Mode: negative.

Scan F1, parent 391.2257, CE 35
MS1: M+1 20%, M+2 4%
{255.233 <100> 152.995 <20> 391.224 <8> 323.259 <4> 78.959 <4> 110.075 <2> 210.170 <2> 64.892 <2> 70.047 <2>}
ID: C19H36O6P-; most likely C19H37O6P as [M-H]-. No structure assigned. Likely class: Glycerophospholipids. Observed at 10.9 min.
Possible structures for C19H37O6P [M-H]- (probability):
  0.22 CPA(16:0/0:0), CCCCCCCCCCCCCCCC(=O)OCC1COP(=O)(O)O1
  0.78 other
Peaks:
  152.995 = C3H6O5P-
  255.233 = C16H31O2-
  391.224 = C19H36O6P- precursor

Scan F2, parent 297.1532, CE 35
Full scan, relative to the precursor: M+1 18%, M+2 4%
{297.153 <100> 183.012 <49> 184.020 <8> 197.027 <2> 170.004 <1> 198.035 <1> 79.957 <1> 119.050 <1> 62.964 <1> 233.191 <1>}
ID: Ion formula C16H25O3S-; adduct and structure open. Likely class: Benzene and substituted derivatives. Observed at 10.9 min.
Peaks:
  183.012 = C8H7O3S-
  184.020 = C8H8O3S-•
  297.153 = C16H25O3S- precursor

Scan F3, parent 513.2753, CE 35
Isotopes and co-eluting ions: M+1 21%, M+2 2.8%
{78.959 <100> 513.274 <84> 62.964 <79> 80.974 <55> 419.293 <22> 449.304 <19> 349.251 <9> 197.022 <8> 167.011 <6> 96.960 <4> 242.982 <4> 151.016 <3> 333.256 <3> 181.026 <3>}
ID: Level 4: C23H47O8P2-. Observed at 10.9 min.
Peaks:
  78.959 = O3P-
  80.974 = H2O3P-
  167.011 = C4H8O5P-
  349.251 = C18H38O4P-
  419.293 = C22H44O5P- (loss of CH3O3P)
  513.274 = C23H47O8P2- precursor

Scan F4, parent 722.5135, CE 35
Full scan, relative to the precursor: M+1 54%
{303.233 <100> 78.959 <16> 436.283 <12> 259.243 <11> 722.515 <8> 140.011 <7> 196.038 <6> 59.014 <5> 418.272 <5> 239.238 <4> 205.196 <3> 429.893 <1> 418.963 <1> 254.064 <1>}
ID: C41H73NO7P-; most likely C41H74NO7P as [M-H]-. No structure assigned. Likely class: Glycerophospholipids. Observed at 10.9 min.
Peaks:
  59.014 = C2H3O2-
  78.959 = O3P-
  140.011 = C2H7NO4P-
  196.038 = C5H11NO5P-
  239.238 = C16H31O-
  259.243 = C19H31-
  303.233 = C20H31O2-
  418.272 = C21H41NO5P-
  436.283 = C21H43NO6P-
  722.515 = C41H73NO7P- precursor

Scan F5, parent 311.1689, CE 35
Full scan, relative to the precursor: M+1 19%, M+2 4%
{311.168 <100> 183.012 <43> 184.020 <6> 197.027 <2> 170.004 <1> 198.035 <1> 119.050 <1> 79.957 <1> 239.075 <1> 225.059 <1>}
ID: C17H27O3S-; most likely C17H28O3S as [M-H]-. No structure assigned. Likely class: Benzene and substituted derivatives. Observed at 10.9 min.
Possible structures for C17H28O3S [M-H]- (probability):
  0.13 4-undecan-3-ylbenzenesulfonic acid, CCCCCCCCC(CC)c1ccc(S(=O)(=O)O)cc1
  0.11 4-undecan-6-ylbenzenesulfonic acid, CCCCCC(CCCCC)c1ccc(S(=O)(=O)O)cc1
  0.07 C11-LAS, CCCCCCC(CCCC)c1ccc(S(=O)(=O)O)cc1
  0.07 4-undecan-2-ylbenzenesulfonic acid, CCCCCCCCCC(C)c1ccc(S(=O)(=O)O)cc1
  0.62 other
Peaks:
  183.012 = C8H7O3S-
  184.020 = C8H8O3S-•
  197.027 = C9H9O3S-
  311.168 = C17H27O3S- precursor

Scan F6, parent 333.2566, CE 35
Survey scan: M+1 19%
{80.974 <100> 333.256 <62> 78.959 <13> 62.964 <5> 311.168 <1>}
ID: C18H38O3P-; most likely C18H39O3P as [M-H]-. No structure assigned. Observed at 10.9 min.
Possible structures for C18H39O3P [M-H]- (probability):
  0.29 CCCCCCCCCCCCCCCCCCO[PH](=O)O
  0.03 octadecan-3-yl dihydrogen phosphite, CCCCCCCCCCCCCCCC(CC)OP(O)O
  0.03 CC(C)CCCCCCCCCCCCCCCOP(O)O (in silico)
  0.65 other
Peaks:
  78.959 = O3P-
  80.974 = H2O3P-
  333.256 = C18H38O3P- precursor

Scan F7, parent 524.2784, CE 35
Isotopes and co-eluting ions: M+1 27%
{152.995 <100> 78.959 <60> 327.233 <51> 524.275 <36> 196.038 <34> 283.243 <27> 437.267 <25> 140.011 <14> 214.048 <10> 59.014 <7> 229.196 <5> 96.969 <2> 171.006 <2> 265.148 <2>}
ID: [M-H]- of LPE 22:6, C27H44NO7P (rule-based lipid annotation). Observed at 10.9 min.
Peaks:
  59.014 = C2H3O2-
  78.959 = O3P-
  140.011 = C2H7NO4P-
  152.995 = C3H6O5P-
  196.038 = C5H11NO5P-
  214.048 = C5H13NO6P-
  229.196 = C17H25-
  283.243 = C21H31-
  327.233 = C22H31O2-
  524.275 = C27H43NO7P- precursor

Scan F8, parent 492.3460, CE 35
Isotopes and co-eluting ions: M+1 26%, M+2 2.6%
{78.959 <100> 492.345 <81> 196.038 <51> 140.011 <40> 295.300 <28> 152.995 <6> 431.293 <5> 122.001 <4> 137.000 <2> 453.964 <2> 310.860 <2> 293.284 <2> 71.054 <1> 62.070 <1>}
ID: Ion formula C25H51NO6P-; adduct and structure open. Likely class: Glycerophospholipids. Observed at 11.0 min.
Peaks:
  78.959 = O3P-
  140.011 = C2H7NO4P-
  152.995 = C3H6O5P-
  196.038 = C5H11NO5P-
  295.300 = C20H39O-
  431.293 = C23H44O5P- (loss of C2H7NO)
  492.345 = C25H51NO6P- precursor

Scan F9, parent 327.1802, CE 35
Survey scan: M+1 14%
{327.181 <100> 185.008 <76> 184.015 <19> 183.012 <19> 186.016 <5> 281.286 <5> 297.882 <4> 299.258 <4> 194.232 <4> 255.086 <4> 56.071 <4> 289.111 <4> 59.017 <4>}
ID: No confident match or formula. Observed at 11.0 min.

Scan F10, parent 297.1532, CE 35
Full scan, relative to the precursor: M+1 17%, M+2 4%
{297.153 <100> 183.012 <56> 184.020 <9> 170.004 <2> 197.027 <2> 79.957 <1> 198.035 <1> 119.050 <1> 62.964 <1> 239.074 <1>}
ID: C16H25O3S-; most likely C16H26O3S as [M-H]-. No structure assigned. Likely class: Benzene and substituted derivatives. Observed at 11.0 min.
Possible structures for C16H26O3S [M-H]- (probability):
  0.19 4-decan-3-ylbenzenesulfonic acid, CCCCCCCC(CC)c1ccc(S(=O)(=O)O)cc1
  0.07 4-decan-2-ylbenzenesulfonic acid, CCCCCCCCC(C)c1ccc(S(=O)(=O)O)cc1
  0.05 4-decylbenzenesulfonic acid, CCCCCCCCCCc1ccc(S(=O)(=O)O)cc1
  0.04 4-decan-5-ylbenzenesulfonic acid, CCCCCC(CCCC)c1ccc(S(=O)(=O)O)cc1
  0.04 C10-LAS, CCCCCCC(CCC)c1ccc(S(=O)(=O)O)cc1
  0.61 other
Peaks:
  183.012 = C8H7O3S-
  184.020 = C8H8O3S-•
  297.153 = C16H25O3S- precursor

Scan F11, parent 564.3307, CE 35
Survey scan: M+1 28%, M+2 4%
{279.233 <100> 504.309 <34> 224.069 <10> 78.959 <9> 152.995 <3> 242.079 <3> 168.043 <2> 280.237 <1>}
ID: Lipid: LPC 18:2 (C26H50NO7P, [M+HCOO]-). Observed at 11.0 min.
Peaks:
  78.959 = O3P-
  224.069 = C7H15NO5P-
  279.233 = C18H31O2-
  504.309 = C25H47NO7P- (loss of C2H4O2)

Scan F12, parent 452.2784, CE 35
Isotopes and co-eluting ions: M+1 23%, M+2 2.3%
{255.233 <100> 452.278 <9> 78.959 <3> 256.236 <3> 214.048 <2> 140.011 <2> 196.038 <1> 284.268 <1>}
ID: Level 3: LPE 16:0 | C21H44NO7P | [M-H]-. Observed at 11.0 min.
Peaks:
  255.233 = C16H31O2-
  452.278 = C21H43NO7P- precursor

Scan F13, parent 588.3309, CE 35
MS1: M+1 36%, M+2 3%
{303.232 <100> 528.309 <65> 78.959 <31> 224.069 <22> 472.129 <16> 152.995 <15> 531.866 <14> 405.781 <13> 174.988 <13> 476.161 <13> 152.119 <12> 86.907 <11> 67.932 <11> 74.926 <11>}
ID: LPC 20:4, C28H50NO7P, [M+HCOO]-; lysophosphatidylcholine by its class-specific fragments. Observed at 11.0 min.
Peaks:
  78.959 = O3P-
  152.995 = C3H6O5P-
  224.069 = C7H15NO5P-
  303.232 = C20H31O2-
  528.309 = C27H47NO7P- (loss of C2H4O2)

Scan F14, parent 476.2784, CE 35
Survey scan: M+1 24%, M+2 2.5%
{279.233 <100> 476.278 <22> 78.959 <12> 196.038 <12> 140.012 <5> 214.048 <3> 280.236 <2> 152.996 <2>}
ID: LPE 18:2, C23H44NO7P, [M-H]-; lysophosphatidylethanolamine by its class-specific fragments. Observed at 11.0 min.
Peaks:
  78.959 = O3P-
  140.012 = C2H7NO4P-
  196.038 = C5H11NO5P-
  279.233 = C18H31O2-
  476.278 = C23H43NO7P- precursor

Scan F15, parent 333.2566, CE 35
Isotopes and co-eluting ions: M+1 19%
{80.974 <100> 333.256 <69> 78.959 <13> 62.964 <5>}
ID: C18H38O3P-; most likely C18H39O3P as [M-H]-. No structure assigned. Observed at 11.0 min.
Possible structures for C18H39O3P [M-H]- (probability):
  0.29 CCCCCCCCCCCCCCCCCCO[PH](=O)O
  0.03 octadecan-3-yl dihydrogen phosphite, CCCCCCCCCCCCCCCC(CC)OP(O)O
  0.03 CC(C)CCCCCCCCCCCCCCCOP(O)O (in silico)
  0.65 other
Peaks:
  78.959 = O3P-
  80.974 = H2O3P-
  333.256 = C18H38O3P- precursor

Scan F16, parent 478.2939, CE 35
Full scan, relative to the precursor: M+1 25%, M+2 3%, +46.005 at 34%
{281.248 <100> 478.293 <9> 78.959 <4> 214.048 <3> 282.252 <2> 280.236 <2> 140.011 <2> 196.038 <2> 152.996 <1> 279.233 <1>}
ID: Lipid: LPE 18:1 (C23H46NO7P, [M-H]-). Observed at 11.0 min.
Peaks:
  281.248 = C18H33O2-
  478.293 = C23H45NO7P- precursor

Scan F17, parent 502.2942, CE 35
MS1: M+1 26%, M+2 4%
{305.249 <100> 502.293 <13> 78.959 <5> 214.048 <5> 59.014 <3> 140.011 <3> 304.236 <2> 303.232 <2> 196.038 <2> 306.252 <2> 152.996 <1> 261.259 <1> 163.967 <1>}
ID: LPE 20:3, C25H46NO7P, [M-H]-; lysophosphatidylethanolamine by its class-specific fragments. Observed at 11.0 min.
Peaks:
  78.959 = O3P-
  214.048 = C5H13NO6P-
  305.249 = C20H33O2-
  502.293 = C25H45NO7P- precursor

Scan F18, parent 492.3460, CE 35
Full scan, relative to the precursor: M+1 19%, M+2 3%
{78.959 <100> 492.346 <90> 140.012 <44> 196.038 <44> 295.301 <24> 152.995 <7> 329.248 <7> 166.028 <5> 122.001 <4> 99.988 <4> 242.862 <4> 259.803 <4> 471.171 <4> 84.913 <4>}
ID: Ion formula C25H51NO6P-; adduct and structure open. Likely class: Glycerophospholipids. Observed at 11.0 min.
Peaks:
  78.959 = O3P-
  122.001 = C2H5NO3P-
  140.012 = C2H7NO4P-
  152.995 = C3H6O5P-
  166.028 = C4H9NO4P-
  196.038 = C5H11NO5P-
  295.301 = C20H39O-
  329.248 = C22H33O2-
  492.346 = C25H51NO6P- precursor

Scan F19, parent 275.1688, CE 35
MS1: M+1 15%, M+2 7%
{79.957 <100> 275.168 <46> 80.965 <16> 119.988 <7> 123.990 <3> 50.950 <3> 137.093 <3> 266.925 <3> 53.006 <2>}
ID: C14H27O3S-; most likely C14H28O3S as [M-H]-. No structure assigned. Likely class: Organic sulfonic acids and derivatives. Observed at 11.1 min.
Possible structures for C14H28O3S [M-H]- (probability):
  0.44 tetradec-1-ene-1-sulfonic acid, CCCCCCCCCCCCC=CS(=O)(=O)O
  0.56 other
Peaks:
  80.965 = HO3S-
  275.168 = C14H27O3S- precursor

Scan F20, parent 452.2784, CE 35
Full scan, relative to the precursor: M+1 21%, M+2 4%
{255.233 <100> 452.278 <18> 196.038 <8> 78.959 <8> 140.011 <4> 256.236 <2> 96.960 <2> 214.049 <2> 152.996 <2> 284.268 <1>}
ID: LPE 16:0, C21H44NO7P, [M-H]-; lysophosphatidylethanolamine by its class-specific fragments. Observed at 11.1 min.
Peaks:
  78.959 = O3P-
  140.011 = C2H7NO4P-
  196.038 = C5H11NO5P-
  255.233 = C16H31O2-
  452.278 = C21H43NO7P- precursor

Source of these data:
Organism or sample type: Homo sapiens
MS platform: Thermo Fusion Tribrid Orbitrap
Sample: material: colon biopsy; clinical group: ulcerative colitis; treatment: before FMT-AID; chromatography: Reversed phase; ACQUITY UPLC CSH C18 (100 x 1 mm, 1.7 um); factor: Pre-FMT; sample source: Biopsy
Title: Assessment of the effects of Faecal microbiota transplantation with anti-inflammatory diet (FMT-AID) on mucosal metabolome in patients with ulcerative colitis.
